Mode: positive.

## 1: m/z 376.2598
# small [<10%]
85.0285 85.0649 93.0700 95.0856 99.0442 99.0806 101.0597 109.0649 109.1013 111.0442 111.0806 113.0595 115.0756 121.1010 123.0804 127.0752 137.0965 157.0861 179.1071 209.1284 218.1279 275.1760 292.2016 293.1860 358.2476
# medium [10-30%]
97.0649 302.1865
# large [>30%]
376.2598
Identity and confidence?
Likely formula C21H33N3O3 ([M+H]+, ion C21H34N3O3+). Elutes at 568 s.
Peak formulas, by exact mass: 376.2598 C21H34N3O3+ precursor | 302.1865 C17H24N3O2+ (C4H10O lost) | 293.1860 C16H25N2O3+ (C5H9N lost) | 292.2016 C16H26N3O2+ (C5H8O lost) | 275.1760 C16H23N2O2+ | 209.1284 C11H17N2O2+ | 179.1071 C11H15O2+ | 157.0861 C8H13O3+ | 137.0965 C9H13O+ | 127.0752 C7H11O2+ | 121.1010 C9H13+ | 115.0756 C6H11O2+ | 113.0595 C6H9O2+ | 111.0806 C7H11O+ | 111.0442 C6H7O2+ | 109.1013 C8H13+ | 109.0649 C7H9O+ | 101.0597 C5H9O2+ | 99.0806 C6H11O+ | 99.0442 C5H7O2+ | 97.0649 C6H9O+ | 95.0856 C7H11+ | 93.0700 C7H9+ | 85.0649 C5H9O+ | 85.0285 C4H5O2+
Possible structures for C21H33N3O3 [M+H]+ (probability): CC(C)(C)C(=O)Nc1cc(NC(=O)C(C)(C)C)cc(NC(=O)C(C)(C)C)c1 (43%) | N-[3,5-bis(2-methylbutanoylamino)phenyl]-2-methylbutanamide, CCC(C)C(=O)Nc1cc(NC(=O)C(C)CC)cc(NC(=O)C(C)CC)c1 (4%) | CC(C)CC(=O)Nc1cc(NC(=O)C(C)(C)C)cc(NC(=O)C(C)(C)C)c1 (3%) | other (50%)

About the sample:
Study organism: Coral
MS platform: Q Exactive
Project: Coral Organelles
Accession: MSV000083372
